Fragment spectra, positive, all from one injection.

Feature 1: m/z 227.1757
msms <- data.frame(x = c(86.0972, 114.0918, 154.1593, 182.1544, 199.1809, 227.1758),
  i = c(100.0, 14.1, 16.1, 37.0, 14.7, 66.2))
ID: Composition C12H23N2O2+; not identified further. Class: Carboxylic acids and derivatives. (p = 1.00). Retention time: 6.3 min.
Peaks:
- m/z 86.0972 C5H12N+
- m/z 114.0918 C6H12NO+
- m/z 154.1593 C10H20N+ (loss of C2H3NO2)
- m/z 182.1544 C11H20NO+ (loss of CH3NO)
- m/z 199.1809 C11H23N2O+ (loss of CO)
- m/z 227.1758 C12H23N2O2+ (precursor)

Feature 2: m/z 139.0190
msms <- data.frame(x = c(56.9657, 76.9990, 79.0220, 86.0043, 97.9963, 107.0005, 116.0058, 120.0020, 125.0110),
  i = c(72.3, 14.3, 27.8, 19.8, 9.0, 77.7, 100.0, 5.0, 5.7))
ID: No annotation. Retention time: 6.3 min.

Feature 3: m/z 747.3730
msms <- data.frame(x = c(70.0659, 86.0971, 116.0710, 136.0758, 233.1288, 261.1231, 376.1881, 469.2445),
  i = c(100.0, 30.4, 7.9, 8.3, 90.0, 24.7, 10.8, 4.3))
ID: Ion C39H51N6O9+, likely [M+H]+ of C39H50N6O9; structure open. (p = 0.98). Retention time: 7.3 min.
Candidates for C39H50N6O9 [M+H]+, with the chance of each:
- 0.10 CC(C)CC(NC(=O)C(Cc1ccccc1)NC(=O)C1CCC(=O)N1)C(=O)N1CCCC1C(=O)NC(Cc1ccc(O)cc1)C(=O)N1CCCC1C(=O)O (in silico)
- 0.90 something else
Peaks:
- m/z 70.0659 C4H8N+
- m/z 86.0971 C5H12N+
- m/z 116.0710 C5H10NO2+
- m/z 136.0758 C8H10NO+
- m/z 233.1288 C13H17N2O2+
- m/z 261.1231 C12H15N5O2+•
- m/z 376.1881 C19H26N3O5+

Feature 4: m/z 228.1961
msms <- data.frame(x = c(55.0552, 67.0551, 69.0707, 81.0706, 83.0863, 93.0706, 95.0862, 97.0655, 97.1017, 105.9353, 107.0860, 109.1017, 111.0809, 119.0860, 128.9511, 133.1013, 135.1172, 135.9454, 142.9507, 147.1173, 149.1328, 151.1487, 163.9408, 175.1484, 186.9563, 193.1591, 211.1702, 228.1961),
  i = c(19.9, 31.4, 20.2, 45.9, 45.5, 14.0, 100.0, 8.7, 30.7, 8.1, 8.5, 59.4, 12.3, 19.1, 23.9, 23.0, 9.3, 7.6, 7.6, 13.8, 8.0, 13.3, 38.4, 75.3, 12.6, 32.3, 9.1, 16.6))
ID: Composition C13H26NO2+; not identified further. (p = 1.00). Retention time: 8.6 min.
Peaks:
- m/z 55.0552 C4H7+
- m/z 67.0551 C5H7+
- m/z 69.0707 C5H9+
- m/z 81.0706 C6H9+
- m/z 83.0863 C6H11+
- m/z 93.0706 C7H9+
- m/z 95.0862 C7H11+
- m/z 97.0655 C6H9O+
- m/z 97.1017 C7H13+
- m/z 107.0860 C8H11+
- m/z 109.1017 C8H13+
- m/z 111.0809 C7H11O+
- m/z 119.0860 C9H11+
- m/z 133.1013 C10H13+ (loss of C3H13NO2)
- m/z 135.1172 C10H15+ (loss of C3H11NO2)
- m/z 147.1173 C11H15+ (loss of C2H11NO2)
- m/z 149.1328 C11H17+ (loss of C2H9NO2)
- m/z 151.1487 C11H19+ (loss of C2H7NO2)
- m/z 175.1484 C13H19+ (loss of 2 H2O + NH3)
- m/z 193.1591 C13H21O+ (loss of H2O + NH3)
- m/z 211.1702 C13H23O2+ (loss of NH3)
- m/z 228.1961 C13H26NO2+ (precursor)

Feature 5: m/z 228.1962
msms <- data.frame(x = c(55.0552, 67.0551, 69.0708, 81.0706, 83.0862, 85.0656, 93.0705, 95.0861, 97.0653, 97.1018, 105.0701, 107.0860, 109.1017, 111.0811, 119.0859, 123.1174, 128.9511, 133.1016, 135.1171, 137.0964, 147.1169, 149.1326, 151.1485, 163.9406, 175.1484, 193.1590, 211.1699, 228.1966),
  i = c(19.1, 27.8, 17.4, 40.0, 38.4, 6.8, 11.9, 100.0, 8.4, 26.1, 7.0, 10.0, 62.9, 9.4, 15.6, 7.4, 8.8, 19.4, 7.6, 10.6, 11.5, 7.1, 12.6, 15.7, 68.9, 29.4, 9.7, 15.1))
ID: Composition C13H26NO2+; not identified further. (p = 1.00). Retention time: 8.7 min.
Peaks:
- m/z 55.0552 C4H7+
- m/z 67.0551 C5H7+
- m/z 69.0708 C5H9+
- m/z 81.0706 C6H9+
- m/z 83.0862 C6H11+
- m/z 85.0656 C5H9O+
- m/z 93.0705 C7H9+
- m/z 95.0861 C7H11+
- m/z 97.0653 C6H9O+
- m/z 97.1018 C7H13+
- m/z 105.0701 C8H9+
- m/z 107.0860 C8H11+
- m/z 109.1017 C8H13+
- m/z 111.0811 C7H11O+
- m/z 119.0859 C9H11+
- m/z 123.1174 C9H15+
- m/z 133.1016 C10H13+ (loss of C3H13NO2)
- m/z 135.1171 C10H15+ (loss of C3H11NO2)
- m/z 147.1169 C11H15+ (loss of C2H11NO2)
- m/z 149.1326 C11H17+ (loss of C2H9NO2)
- m/z 151.1485 C11H19+ (loss of C2H7NO2)
- m/z 175.1484 C13H19+ (loss of 2 H2O + NH3)
- m/z 193.1590 C13H21O+ (loss of H2O + NH3)
- m/z 211.1699 C13H23O2+ (loss of NH3)
- m/z 228.1966 C13H26NO2+ (precursor)

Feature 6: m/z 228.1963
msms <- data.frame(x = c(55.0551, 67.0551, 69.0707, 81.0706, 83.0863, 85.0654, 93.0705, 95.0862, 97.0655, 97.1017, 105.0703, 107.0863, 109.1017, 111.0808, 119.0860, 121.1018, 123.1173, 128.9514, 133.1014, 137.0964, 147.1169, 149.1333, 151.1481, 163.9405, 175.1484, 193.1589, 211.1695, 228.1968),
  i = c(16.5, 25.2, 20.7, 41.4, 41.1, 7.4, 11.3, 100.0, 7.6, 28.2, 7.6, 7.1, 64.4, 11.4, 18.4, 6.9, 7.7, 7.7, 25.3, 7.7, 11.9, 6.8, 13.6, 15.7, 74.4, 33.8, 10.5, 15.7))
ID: Composition C13H26NO2+; not identified further. (p = 1.00). Retention time: 8.8 min.
Peaks:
- m/z 55.0551 C4H7+
- m/z 67.0551 C5H7+
- m/z 69.0707 C5H9+
- m/z 81.0706 C6H9+
- m/z 83.0863 C6H11+
- m/z 85.0654 C5H9O+
- m/z 93.0705 C7H9+
- m/z 95.0862 C7H11+
- m/z 97.0655 C6H9O+
- m/z 97.1017 C7H13+
- m/z 105.0703 C8H9+
- m/z 107.0863 C8H11+
- m/z 109.1017 C8H13+
- m/z 111.0808 C7H11O+
- m/z 119.0860 C9H11+
- m/z 121.1018 C9H13+
- m/z 123.1173 C9H15+
- m/z 133.1014 C10H13+ (loss of C3H13NO2)
- m/z 147.1169 C11H15+ (loss of C2H11NO2)
- m/z 149.1333 C11H17+ (loss of C2H9NO2)
- m/z 151.1481 C11H19+ (loss of C2H7NO2)
- m/z 175.1484 C13H19+ (loss of 2 H2O + NH3)
- m/z 193.1589 C13H21O+ (loss of H2O + NH3)
- m/z 211.1695 C13H23O2+ (loss of NH3)
- m/z 228.1968 C13H26NO2+ (precursor)

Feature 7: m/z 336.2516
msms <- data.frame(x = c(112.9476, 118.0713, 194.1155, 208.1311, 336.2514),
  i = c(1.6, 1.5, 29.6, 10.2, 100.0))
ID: Composition C18H35NNaO3+; not identified further. Class: Carboxylic acids and derivatives. (p = 0.91). Retention time: 10.2 min.
Candidates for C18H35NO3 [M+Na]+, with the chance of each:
- 0.07 9-(nonanoylamino)nonanoic Acid, CCCCCCCCC(=O)NCCCCCCCCC(=O)O
- 0.04 N-palmitoylglycine, CCCCCCCCCCCCCCCC(=O)NCC(=O)O
- 0.03 GABA-C14:0, CCCCCCCCCCCCCC(=O)NCCCC(=O)O
- 0.86 something else
Peaks:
- m/z 194.1155 C9H17NNaO2+
- m/z 208.1311 C10H19NNaO2+
- m/z 336.2514 C18H35NNaO3+ (precursor)

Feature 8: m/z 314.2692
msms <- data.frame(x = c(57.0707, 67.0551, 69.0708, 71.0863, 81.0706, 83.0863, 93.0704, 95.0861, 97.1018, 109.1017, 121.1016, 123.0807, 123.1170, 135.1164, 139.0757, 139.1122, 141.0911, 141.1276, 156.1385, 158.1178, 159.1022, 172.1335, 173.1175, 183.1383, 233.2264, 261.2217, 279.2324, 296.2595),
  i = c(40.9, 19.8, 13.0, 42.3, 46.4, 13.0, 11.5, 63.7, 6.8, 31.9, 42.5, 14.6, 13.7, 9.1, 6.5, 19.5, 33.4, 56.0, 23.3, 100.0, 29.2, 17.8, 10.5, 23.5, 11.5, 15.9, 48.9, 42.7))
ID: Composition C18H36NO3+; not identified further. (p = 1.00). Retention time: 10.3 min.
Peaks:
- m/z 57.0707 C4H9+
- m/z 67.0551 C5H7+
- m/z 69.0708 C5H9+
- m/z 71.0863 C5H11+
- m/z 81.0706 C6H9+
- m/z 83.0863 C6H11+
- m/z 93.0704 C7H9+
- m/z 95.0861 C7H11+
- m/z 97.1018 C7H13+
- m/z 109.1017 C8H13+
- m/z 121.1016 C9H13+
- m/z 123.0807 C8H11O+
- m/z 123.1170 C9H15+
- m/z 135.1164 C10H15+
- m/z 139.0757 C8H11O2+
- m/z 139.1122 C9H15O+
- m/z 141.0911 C8H13O2+
- m/z 141.1276 C9H17O+
- m/z 156.1385 C9H18NO+
- m/z 158.1178 C8H16NO2+
- m/z 159.1022 C8H15O3+
- m/z 172.1335 C9H18NO2+
- m/z 173.1175 C9H17O3+
- m/z 183.1383 C11H19O2+
- m/z 233.2264 C17H29+ (loss of CH7NO3)
- m/z 261.2217 C18H29O+ (loss of 2 H2O + NH3)
- m/z 279.2324 C18H31O2+ (loss of H2O + NH3)
- m/z 296.2595 C18H34NO2+ (loss of H2O)

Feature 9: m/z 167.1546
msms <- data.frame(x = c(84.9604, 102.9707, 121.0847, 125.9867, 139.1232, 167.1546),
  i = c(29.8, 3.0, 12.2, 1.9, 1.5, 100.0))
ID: No annotation. Retention time: 10.5 min.

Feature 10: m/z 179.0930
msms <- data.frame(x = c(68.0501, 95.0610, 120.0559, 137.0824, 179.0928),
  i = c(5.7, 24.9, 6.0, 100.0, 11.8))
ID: Ion C8H11N4O+, likely [M+H]+ of C8H10N4O; structure open. (p = 0.91). Retention time: 12.9 min.
Peaks:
- m/z 68.0501 C4H6N+
- m/z 95.0610 C5H7N2+ (loss of C3H4N2O)
- m/z 120.0559 C6H6N3+ (loss of C2H5NO)
- m/z 137.0824 C6H9N4+ (loss of C2H2O)
- m/z 179.0928 C8H11N4O+ (precursor)

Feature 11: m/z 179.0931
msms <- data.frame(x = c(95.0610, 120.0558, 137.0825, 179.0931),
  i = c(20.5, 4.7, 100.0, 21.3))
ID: Ion C8H11N4O+, likely [M+H]+ of C8H10N4O; structure open. (p = 0.91). Retention time: 13.5 min.
Peaks:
- m/z 95.0610 C5H7N2+ (loss of C3H4N2O)
- m/z 120.0558 C6H6N3+ (loss of C2H5NO)
- m/z 137.0825 C6H9N4+ (loss of C2H2O)
- m/z 179.0931 C8H11N4O+ (precursor)

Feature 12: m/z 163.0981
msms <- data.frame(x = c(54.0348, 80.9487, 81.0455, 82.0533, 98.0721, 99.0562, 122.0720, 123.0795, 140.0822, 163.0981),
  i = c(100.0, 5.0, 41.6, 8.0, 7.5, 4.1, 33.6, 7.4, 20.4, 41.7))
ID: Composition C8H11N4+; not identified further. (p = 1.00). Retention time: 13.6 min.
Peaks:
- m/z 54.0348 C3H4N+
- m/z 81.0455 C4H5N2+ (loss of C4H6N2)
- m/z 98.0721 C4H8N3+ (loss of C4H3N)
- m/z 122.0720 C6H8N3+ (loss of C2H3N)
- m/z 163.0981 C8H11N4+ (precursor)

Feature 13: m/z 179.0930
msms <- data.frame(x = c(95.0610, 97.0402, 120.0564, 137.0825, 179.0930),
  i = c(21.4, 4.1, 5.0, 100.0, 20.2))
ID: Composition C8H11N4O+; not identified further. (p = 1.00). Retention time: 13.6 min.
Peaks:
- m/z 95.0610 C5H7N2+ (loss of C3H4N2O)
- m/z 97.0402 C4H5N2O+ (loss of C4H6N2)
- m/z 120.0564 C6H6N3+ (loss of C2H5NO)
- m/z 137.0825 C6H9N4+ (loss of C2H2O)
- m/z 179.0930 C8H11N4O+ (precursor)

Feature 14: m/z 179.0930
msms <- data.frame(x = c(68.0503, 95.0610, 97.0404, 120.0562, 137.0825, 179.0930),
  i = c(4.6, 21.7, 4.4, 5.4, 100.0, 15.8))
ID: Composition C8H11N4O+; not identified further. (p = 1.00). Retention time: 13.7 min.
Peaks:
- m/z 68.0503 C4H6N+
- m/z 95.0610 C5H7N2+ (loss of C3H4N2O)
- m/z 97.0404 C4H5N2O+ (loss of C4H6N2)
- m/z 120.0562 C6H6N3+ (loss of C2H5NO)
- m/z 137.0825 C6H9N4+ (loss of C2H2O)
- m/z 179.0930 C8H11N4O+ (precursor)

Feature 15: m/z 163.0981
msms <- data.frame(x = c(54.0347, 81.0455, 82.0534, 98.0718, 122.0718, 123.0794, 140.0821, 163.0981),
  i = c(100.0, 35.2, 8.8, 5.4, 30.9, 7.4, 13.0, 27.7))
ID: Composition C8H11N4+; not identified further. (p = 1.00). Retention time: 13.7 min.
Peaks:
- m/z 54.0347 C3H4N+
- m/z 81.0455 C4H5N2+ (loss of C4H6N2)
- m/z 98.0718 C4H8N3+ (loss of C4H3N)
- m/z 122.0718 C6H8N3+ (loss of C2H3N)
- m/z 163.0981 C8H11N4+ (precursor)

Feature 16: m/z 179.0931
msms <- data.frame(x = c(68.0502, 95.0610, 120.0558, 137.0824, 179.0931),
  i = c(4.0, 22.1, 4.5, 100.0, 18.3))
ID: Composition C8H11N4O+; not identified further. (p = 1.00). Retention time: 13.8 min.
Peaks:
- m/z 68.0502 C4H6N+
- m/z 95.0610 C5H7N2+ (loss of C3H4N2O)
- m/z 120.0558 C6H6N3+ (loss of C2H5NO)
- m/z 137.0824 C6H9N4+ (loss of C2H2O)
- m/z 179.0931 C8H11N4O+ (precursor)

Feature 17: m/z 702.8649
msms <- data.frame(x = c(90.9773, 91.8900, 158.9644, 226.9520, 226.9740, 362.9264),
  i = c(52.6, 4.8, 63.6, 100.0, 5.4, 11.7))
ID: No confident match or formula. Retention time: 13.9 min.

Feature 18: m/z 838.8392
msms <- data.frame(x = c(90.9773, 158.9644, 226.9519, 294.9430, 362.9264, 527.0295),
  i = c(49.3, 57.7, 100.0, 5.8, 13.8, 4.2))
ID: No annotation. Retention time: 13.9 min.

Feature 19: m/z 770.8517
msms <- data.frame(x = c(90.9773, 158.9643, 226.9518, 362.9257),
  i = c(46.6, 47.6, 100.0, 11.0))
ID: No confident match or formula. Retention time: 13.9 min.

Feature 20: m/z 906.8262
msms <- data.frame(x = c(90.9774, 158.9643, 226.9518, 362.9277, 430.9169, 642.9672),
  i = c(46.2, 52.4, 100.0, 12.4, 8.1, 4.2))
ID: Unknown. Retention time: 13.9 min.

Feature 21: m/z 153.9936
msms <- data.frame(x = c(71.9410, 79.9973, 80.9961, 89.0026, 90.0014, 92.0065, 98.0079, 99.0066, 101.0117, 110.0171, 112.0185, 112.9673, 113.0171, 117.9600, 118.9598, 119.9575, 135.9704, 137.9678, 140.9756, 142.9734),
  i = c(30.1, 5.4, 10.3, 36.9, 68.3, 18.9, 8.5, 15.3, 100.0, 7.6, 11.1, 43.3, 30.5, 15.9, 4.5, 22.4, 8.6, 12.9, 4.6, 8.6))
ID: No confident match or formula. Retention time: 14.0 min.

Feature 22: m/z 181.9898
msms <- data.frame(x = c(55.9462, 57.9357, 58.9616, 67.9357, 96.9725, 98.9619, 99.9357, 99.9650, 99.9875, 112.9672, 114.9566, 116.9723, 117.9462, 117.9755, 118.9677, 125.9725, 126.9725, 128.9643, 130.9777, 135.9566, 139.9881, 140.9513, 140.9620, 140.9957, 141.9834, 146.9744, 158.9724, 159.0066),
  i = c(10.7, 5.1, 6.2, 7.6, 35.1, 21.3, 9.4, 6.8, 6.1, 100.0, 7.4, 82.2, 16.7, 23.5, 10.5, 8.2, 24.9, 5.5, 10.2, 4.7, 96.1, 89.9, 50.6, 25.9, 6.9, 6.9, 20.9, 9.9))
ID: Unknown. Retention time: 14.1 min.

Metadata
Source: Bacteroides thetaiotaomicron
MS platform: Q Exactive
Method: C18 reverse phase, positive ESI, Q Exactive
Strain: VPI-5482
Extract: methanol-water 1:1
Time: 0 h
Treatment: no chemical mixture (control)
Data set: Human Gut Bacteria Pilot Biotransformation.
